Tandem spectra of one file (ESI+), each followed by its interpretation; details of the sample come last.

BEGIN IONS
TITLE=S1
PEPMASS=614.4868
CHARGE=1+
133.0857 4 C6H13O3+
177.1114 4 C8H17O4+
183.2084 2 C13H27+
221.1364 4 C10H21O5+
265.1619 3 C12H25O6+
271.2614 2 C17H35O2+
315.2881 5 C19H39O3+
327.1979 2 C14H31O8+
415.2532 9 C18H39O10+ (C13H29N lost)
416.2574 2
597.4565 35 C31H65O10+ (NH3 lost)
598.4614 12
599.4603 2
614.4825 100 C31H68NO10+ precursor
END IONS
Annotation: Ion C31H68NO10+, likely [M+NH4]+ of C31H64O10; structure open. Eluted at 6.8 min.
Chance of each structure for C31H64O10 [M+NH4]+: 0.30 CCCCCCCCCCCCCOCCOCCOCCOCCOCCOCCOCCOCCOCCO; 0.07 CC(C)CCCCCCCCCCOCCOCCOCCOCCOCCOCCOCCOCCOCCO; 0.05 CCCCCCCCCCC(C)COCCOCCOCCOCCOCCOCCOCCOCCOCCO; 0.58 none of these

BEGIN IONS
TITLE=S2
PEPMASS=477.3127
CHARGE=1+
175.0141 2
196.9960 4 C6H7NaO4P+
243.1147 2
317.1782 2
337.1534 29 C16H27NaO4P+ (C10H20 lost)
338.1560 6
356.1618 2
475.2986 3
475.3719 6
477.3094 100 C26H47NaO4P+ precursor
END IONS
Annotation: Ion C26H47NaO4P+, likely [M+Na]+ of C26H47O4P; structure open. Eluted at 8.8 min.
Chance of each structure for C26H47O4P [M+Na]+: 0.41 bis(8-methylnonyl) phenyl phosphate, CC(C)CCCCCCCOP(=O)(OCCCCCCCC(C)C)Oc1ccccc1; 0.22 didecyl phenyl phosphate, CCCCCCCCCCOP(=O)(OCCCCCCCCCC)Oc1ccccc1; 0.05 (4-hydroxyphenyl) bis(8-methylnonyl) phosphite, CC(C)CCCCCCCOP(OCCCCCCCC(C)C)Oc1ccc(O)cc1; 0.32 none of these

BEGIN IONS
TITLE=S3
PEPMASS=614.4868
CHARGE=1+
117.0927 2
131.0686 2 C6H11O3+
133.0853 5 C6H13O3+
177.1089 7
183.2101 3 C13H27+
205.1395 2
221.1354 3 C10H21O5+
271.2606 4 C17H35O2+
272.2666 2
309.1935 3
315.2863 5 C19H39O3+
316.2897 2
353.2149 3
362.7245 2
367.1758 2
372.2354 2
397.2469 3
401.2175 3
415.2502 13 C18H39O10+ (C13H29N lost)
416.2536 4
448.2381 2
570.1436 2
597.4564 44 C31H65O10+ (NH3 lost)
598.4618 17
599.4626 5
600.4641 2
614.4819 100 C31H68NO10+ precursor
END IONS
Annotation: Ion C31H68NO10+, likely [M+NH4]+ of C31H64O10; structure open. Class: Organooxygen compounds. Eluted at 6.8 min.
Chance of each structure for C31H64O10 [M+NH4]+: 0.30 CCCCCCCCCCCCCOCCOCCOCCOCCOCCOCCOCCOCCOCCO; 0.07 CC(C)CCCCCCCCCCOCCOCCOCCOCCOCCOCCOCCOCCOCCO; 0.06 CCCCCCCCCCC(C)COCCOCCOCCOCCOCCOCCOCCOCCOCCO; 0.57 none of these

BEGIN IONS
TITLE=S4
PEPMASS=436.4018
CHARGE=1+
133.0854 13
177.1110 7
195.1221 31 C8H19O5+
196.1241 6
313.3064 9
419.3715 100 C24H51O5+ (NH3 lost)
420.3762 24
421.3763 5
END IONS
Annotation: Ion C24H54NO5+, likely [M+NH4]+ of C24H50O5; structure open. Eluted at 8.1 min.
Chance of each structure for C24H50O5 [M+NH4]+: 0.50 2-[2-[2-(2-hexadecoxyethoxy)ethoxy]ethoxy]ethanol, CCCCCCCCCCCCCCCCOCCOCCOCCOCCO; 0.50 none of these

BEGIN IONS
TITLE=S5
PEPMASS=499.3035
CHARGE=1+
105.0322 5
112.0894 3
119.0845 4 C9H11+
141.1135 8
157.1136 3
165.0743 3 C6H13O5+
173.1558 3
177.0917 16
178.0975 4
181.0985 3
185.0907 3 C11H14NaO+
193.0288 3
214.0567 3
233.1747 3 C12H25O4+
283.1734 3
295.2397 3
298.2775 3
313.2730 3 C19H37O3+ (C9H7NaO3 lost)
363.1294 3
377.1889 4 C19H30NaO6+ (C9H14 lost)
407.2394 3
411.2318 3
439.3335 3
450.3741 3
457.3418 4
467.3729 3
496.8416 3
499.3020 100 C28H44NaO6+ precursor
END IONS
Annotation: Ion C28H44NaO6+, likely [M+Na]+ of C28H44O6; structure open. Another ion of the same compound would help confirm this. Eluted at 8.3 min.

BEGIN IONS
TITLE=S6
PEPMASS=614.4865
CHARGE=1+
105.0321 3 C7H5O+
111.0436 3 C6H7O2+
124.0780 2
131.0739 2
133.0846 9 C6H13O3+
177.1079 5
201.1054 2
221.1359 4 C10H21O5+
265.1609 2 C12H25O6+
269.2507 2
271.2622 5 C17H35O2+
273.1677 2 C14H25O5+
309.1902 3 C14H29O7+
315.2874 4 C19H39O3+
316.2891 2
353.2100 1
371.2308 2
377.1935 2
401.2166 3
415.2493 10 C18H39O10+ (C13H29N lost)
553.4348 2
577.2969 2
595.4400 2
597.4548 34 C31H65O10+ (NH3 lost)
598.4603 15
599.4654 3
612.4669 2
614.4823 100 C31H68NO10+ precursor
END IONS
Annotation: Ion C31H68NO10+, likely [M+NH4]+ of C31H64O10; structure open. Eluted at 6.6 min.
Chance of each structure for C31H64O10 [M+NH4]+: 0.30 CCCCCCCCCCCCCOCCOCCOCCOCCOCCOCCOCCOCCOCCO; 0.07 CC(C)CCCCCCCCCCOCCOCCOCCOCCOCCOCCOCCOCCOCCO; 0.06 CCCCCCCCCCC(C)COCCOCCOCCOCCOCCOCCOCCOCCOCCO; 0.57 none of these

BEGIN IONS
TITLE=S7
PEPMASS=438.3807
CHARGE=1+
133.0845 28
177.1106 14
183.2072 7
221.1351 5 C10H21O5+
227.1044 8
239.1480 100 C10H23O6+ (C13H29N lost)
240.1517 19
271.2610 5
367.2582 7
421.3505 99 C23H49O6+ (NH3 lost)
422.3543 28
423.3549 5
438.3769 4 C23H52NO6+ precursor
END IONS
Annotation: Ion C23H52NO6+, likely [M+NH4]+ of C23H48O6; structure open. Eluted at 6.9 min.
Chance of each structure for C23H48O6 [M+NH4]+: 0.37 2-[2-[2-[2-(2-tridecoxyethoxy)ethoxy]ethoxy]ethoxy]ethanol, CCCCCCCCCCCCCOCCOCCOCCOCCOCCO; 0.03 CCCCCCCCCCC(C)COCCOCCOCCOCCOCCO (in silico); 0.60 none of these

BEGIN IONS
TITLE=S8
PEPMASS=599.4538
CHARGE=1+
101.0596 15 C5H9O2+
105.0327 17 C7H5O+
111.0445 13 C6H7O2+
129.0546 23 C6H9O3+
177.0897 43
183.1000 8 C10H15O3+
201.1130 22 C10H17O4+
255.1934 72 C15H27O3+
264.1232 25
265.1258 9
273.2043 10 C15H29O4+
281.1359 8 C15H21O5+
282.1333 30
299.1444 7
311.1493 10 C16H23O6+
313.2334 8 C18H33O4+
327.2520 100 C19H35O4+
328.2552 25
329.1562 26 C16H25O7+
338.1948 32
339.1991 12
411.2687 15 C23H39O6+ (C11H24O2 lost)
412.2704 8
437.2961 9
455.2987 12 C25H43O7+ (C9H20O lost)
473.3122 16 C25H45O8+ (C9H18 lost)
555.3787 8
599.4492 8 C34H63O8+ precursor
END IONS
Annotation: Ion C34H63O8+, likely [M+H]+ of C34H62O8; structure open. Class: Fatty Acyls. Eluted at 9.0 min.

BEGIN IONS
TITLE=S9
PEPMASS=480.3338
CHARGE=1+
105.0332 21 C7H5O+
123.0471 4
129.0515 5
177.0895 100
178.0929 15
269.2080 5 C16H29O3+
341.2676 11 C20H37O4+ (C7H9NO2 lost)
441.2155 5
END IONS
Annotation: Ion C27H46NO6+, likely [M+NH4]+ of C27H42O6; structure open. Eluted at 8.0 min.

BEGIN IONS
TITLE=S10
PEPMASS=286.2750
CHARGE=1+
95.0863 5 C7H11+ (C10H25NO2 lost)
105.0323 6
107.0843 5 C8H11+ (C9H25NO2 lost)
109.0975 8
133.1013 5 C10H13+ (C7H23NO2 lost)
151.1506 5
153.0238 6
155.1462 5
167.0856 6
175.1051 5
178.9950 7
181.1200 6
194.1048 5
197.1972 6
209.0542 5
237.1290 5
238.2514 13 C16H32N+ (CH4O2 lost)
243.2388 6
244.2227 5
250.2520 12 C17H32N+ (2 H2O lost)
251.2018 5
263.0881 5
264.9002 6
268.2615 100 C17H34NO+ (H2O lost)
269.2710 8
270.2658 8
284.2941 6
286.2755 8 C17H36NO2+ precursor
END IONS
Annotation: The ion is C17H36NO2+. Eluted at 5.1 min.

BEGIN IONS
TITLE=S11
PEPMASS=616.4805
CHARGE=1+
101.0592 20 C5H9O2+
111.0436 20 C6H7O2+
129.0543 38 C6H9O3+
201.1107 12 C10H17O4+
255.1928 53 C15H27O3+
256.1947 14
273.2010 10
311.1506 10
327.2506 100 C19H35O4+
328.2520 25
329.1575 18 C16H25O7+
345.2637 23 C19H37O5+
346.2653 7
437.2902 9
438.2839 10
455.2977 38
456.3057 14
473.3096 70 C25H45O8+ (C9H21N lost)
474.3123 10
477.3108 7
478.3082 8
546.3862 7
599.4493 84 C34H63O8+ (NH3 lost)
600.4542 36
601.4630 13
614.4559 10
614.4940 7
616.4758 29 C34H66NO8+ precursor
END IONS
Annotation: Ion C34H66NO8+, likely [M+NH4]+ of C34H62O8; structure open. Class: Fatty Acyls. Eluted at 8.9 min.

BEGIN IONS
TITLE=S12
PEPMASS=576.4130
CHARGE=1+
101.0584 23 C5H9O2+
111.0430 24 C6H7O2+
129.0545 17 C6H9O3+
201.1094 13 C10H17O4+
215.1273 47 C11H19O4+
255.1924 30 C15H27O3+
273.2055 10 C15H29O4+
287.1833 20 C15H27O5+
327.2504 18 C19H35O4+
329.1567 10
341.2667 100 C20H37O4+
342.2700 20
343.1728 11
359.2784 28 C20H39O5+
360.2825 12
415.2303 52
416.2332 29
469.3148 15
470.3188 9
473.3125 11 C25H45O8+ (C5H13NO lost)
487.3249 48 C26H47O8+ (C4H11NO lost)
488.3257 18
541.3712 33 C30H53O8+ (H2O + NH3 lost)
542.3742 11
543.3805 8
559.3829 56 C30H55O9+ (NH3 lost)
560.3856 16
576.4086 8 C30H58NO9+ precursor
END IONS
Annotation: Ion C30H58NO9+, likely [M+NH4]+ of C30H54O9; structure open. Eluted at 7.2 min.

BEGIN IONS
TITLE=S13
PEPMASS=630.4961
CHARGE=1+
111.0428 9 C6H7O2+
112.0473 4
129.0551 13 C6H9O3+
173.1522 12 C10H21O2+
214.1534 5
215.1249 8 C11H19O4+
231.1957 4 C13H27O3+
255.1940 14 C15H27O3+
269.2084 5 C16H29O3+
327.2517 5 C19H35O4+
329.1595 4 C16H25O7+
341.2683 100 C20H37O4+
342.2694 21
343.1746 5 C17H27O7+
343.2713 4
359.2752 11 C20H39O5+
469.3154 13
470.3166 6
487.3253 14 C26H47O8+ (C9H21N lost)
488.3269 6
613.4664 47 C35H65O8+ (NH3 lost)
614.4692 17
615.4759 5
630.4932 13 C35H68NO8+ precursor
END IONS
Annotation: Ion C35H68NO8+, likely [M+NH4]+ of C35H64O8; structure open. Eluted at 9.2 min.

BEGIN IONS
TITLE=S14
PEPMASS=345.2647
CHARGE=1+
101.0581 13 C5H9O2+
105.0325 45 C7H5O+
106.0336 5
111.0440 36 C6H7O2+
112.0516 5
127.1467 10 C9H19+
129.0538 100 C6H9O3+
130.0560 15
147.0627 10 C6H11O4+ (C13H26O lost)
149.0656 5
153.0657 4
163.0742 78 C10H11O2+ (C9H26O3 lost)
164.0790 17
165.0824 7
177.0869 13
201.1095 12 C10H17O4+ (C9H20O lost)
255.1920 20 C15H27O3+ (C4H10O2 lost)
312.0791 4
END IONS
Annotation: Ion C19H37O5+, likely [M+H]+ of C19H36O5; structure open. Eluted at 6.3 min.

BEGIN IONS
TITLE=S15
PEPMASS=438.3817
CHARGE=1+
133.0850 24
177.1116 8
195.1216 5 C8H19O5+
209.0938 5
221.1345 4 C10H21O5+
227.1027 13
239.1487 100 C10H23O6+ (C13H29N lost)
240.1504 14
315.2856 4
367.2571 14
368.2672 4
421.3510 81 C23H49O6+ (NH3 lost)
422.3535 29
423.3529 5
438.3780 6 C23H52NO6+ precursor
END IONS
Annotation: Ion C23H52NO6+, likely [M+NH4]+ of C23H48O6; structure open. Class: Organooxygen compounds. Eluted at 6.9 min.
Chance of each structure for C23H48O6 [M+NH4]+: 0.37 2-[2-[2-[2-(2-tridecoxyethoxy)ethoxy]ethoxy]ethoxy]ethanol, CCCCCCCCCCCCCOCCOCCOCCOCCOCCO; 0.03 CCCCCCCCCCC(C)COCCOCCOCCOCCOCCO (in silico); 0.60 none of these

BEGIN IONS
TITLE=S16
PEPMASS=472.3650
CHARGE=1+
125.0586 5 C7H9O2+
153.0540 24 C8H9O3+
171.0648 100 C8H11O4+
172.0668 6
283.1885 13 C16H27O4+ (C10H23NO2 lost)
END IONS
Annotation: Ion C26H50NO6+, likely [M+NH4]+ of C26H46O6; structure open. Eluted at 8.4 min.

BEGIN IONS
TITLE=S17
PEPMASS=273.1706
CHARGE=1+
90.0749 3
101.0582 5 C5H9O2+ (C9H16O3 lost)
103.0758 2 C5H11O2+ (C9H14O3 lost)
109.1018 2 C8H13+ (C6H12O5 lost)
111.0415 10
112.0460 2
129.0532 11 C6H9O3+ (C8H16O2 lost)
130.0592 2
147.0626 2 C6H11O4+ (C8H14O lost)
148.9710 2
155.1089 3
183.1004 8 C10H15O3+ (C4H10O2 lost)
184.1023 2
201.1102 15 C10H17O4+ (C4H8O lost)
202.1148 5
203.1260 3 C10H19O4+ (C4H6O lost)
255.1580 2 C14H23O4+ (H2O lost)
258.2510 2
271.1481 1
271.1792 2
273.1693 100 C14H25O5+ precursor
END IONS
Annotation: The ion is C14H25O5+. Eluted at 6.1 min.

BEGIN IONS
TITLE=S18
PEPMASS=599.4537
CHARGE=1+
101.0592 16 C5H9O2+
105.0327 7 C7H5O+
111.0430 16 C6H7O2+
129.0529 38 C6H9O3+
130.0603 6
133.0637 5 C9H9O+
151.0748 6 C9H11O2+
163.1099 5 C11H15O+
177.0895 33
178.0940 7
201.1109 18 C10H17O4+
225.0763 7 C11H13O5+
255.1929 58 C15H27O3+
256.1984 14
264.1209 8
273.2011 10
281.1374 6 C15H21O5+
299.1475 6 C15H23O6+
327.2517 100 C19H35O4+
328.2541 17
329.1544 10
338.1972 8
345.2609 14 C19H37O5+
411.2689 8 C23H39O6+ (C11H24O2 lost)
437.2907 9
455.2960 11 C25H43O7+ (C9H20O lost)
473.3077 13 C25H45O8+ (C9H18 lost)
597.4141 5
END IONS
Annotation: Ion C34H63O8+, likely [M+H]+ of C34H62O8; structure open. Eluted at 9.1 min.

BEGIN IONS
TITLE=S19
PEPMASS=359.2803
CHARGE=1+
101.0585 8 C5H9O2+
105.0318 36 C7H5O+
111.0429 20 C6H7O2+
127.1455 5 C9H19+
129.0532 48 C6H9O3+
130.0556 12
141.1623 5 C10H21+
163.0737 100 C10H11O2+ (C10H28O3 lost)
164.0773 11
183.1016 7 C10H15O3+ (C10H24O2 lost)
201.1112 41 C10H17O4+ (C10H22O lost)
202.1126 10
215.1260 7 C11H19O4+ (C9H20O lost)
219.1224 5 C10H19O5+ (C10H20 lost)
269.2095 12 C16H29O3+ (C4H10O2 lost)
341.2650 33 C20H37O4+ (H2O lost)
342.2719 11
357.2911 4
END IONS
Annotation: Ion C20H39O5+, likely [M+H]+ of C20H38O5; structure open. Class: Fatty Acyls. Eluted at 6.6 min.

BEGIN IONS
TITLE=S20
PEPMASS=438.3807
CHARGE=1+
127.1478 5 C9H19+
133.0855 26
177.1097 11
227.1030 9
227.2367 5 C15H31O+
239.1487 92 C10H23O6+ (C13H29N lost)
240.1520 10
271.2614 6
421.3515 100 C23H49O6+ (NH3 lost)
422.3532 22
423.3595 5
438.3775 6 C23H52NO6+ precursor
END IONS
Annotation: Ion C23H52NO6+, likely [M+NH4]+ of C23H48O6; structure open. Class: Organooxygen compounds. Eluted at 6.8 min.
Chance of each structure for C23H48O6 [M+NH4]+: 0.37 2-[2-[2-[2-(2-tridecoxyethoxy)ethoxy]ethoxy]ethoxy]ethanol, CCCCCCCCCCCCCOCCOCCOCCOCCOCCO; 0.03 CCCCCCCCCCC(C)COCCOCCOCCOCCOCCO (in silico); 0.60 none of these

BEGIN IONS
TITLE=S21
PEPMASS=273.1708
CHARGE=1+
101.0588 4 C5H9O2+ (C9H16O3 lost)
109.0954 1
111.0429 13 C6H7O2+ (C8H18O3 lost)
112.0456 1
127.1104 1 C8H15O+ (C6H10O4 lost)
129.0534 17 C6H9O3+ (C8H16O2 lost)
130.0544 1
137.0958 1 C9H13O+ (C5H12O4 lost)
145.1226 1 C8H17O2+ (C6H8O3 lost)
147.0645 2 C6H11O4+ (C8H14O lost)
165.0916 1
183.0998 5 C10H15O3+ (C4H10O2 lost)
201.1109 16 C10H17O4+ (C4H8O lost)
202.1138 2
273.1688 100 C14H25O5+ precursor
END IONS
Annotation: The ion is C14H25O5+. Eluted at 5.3 min.

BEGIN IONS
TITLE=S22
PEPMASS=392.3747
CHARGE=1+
127.1476 5 C9H19+
133.0845 32
134.0880 8
141.1605 5
151.0956 100 C6H15O4+
152.0977 4
153.0951 5
155.1792 4 C11H23+
225.2562 8
226.2582 4
251.0445 13
252.0480 4
375.3460 75 C22H47O4+ (NH3 lost)
376.3487 26
END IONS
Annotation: Ion C22H50NO4+, likely [M+NH4]+ of C22H46O4; structure open. Eluted at 8.1 min.
Chance of each structure for C22H46O4 [M+NH4]+: 0.29 2-[2-(2-hexadecoxyethoxy)ethoxy]ethanol, CCCCCCCCCCCCCCCCOCCOCCOCCO; 0.12 2-[2-[2-(2-hexyldecoxy)ethoxy]ethoxy]ethanol, CCCCCCCCC(CCCCCC)COCCOCCOCCO; 0.59 none of these

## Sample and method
Organism: Homo sapiens
MS platform: maXis
Material: skin swab
Dataset: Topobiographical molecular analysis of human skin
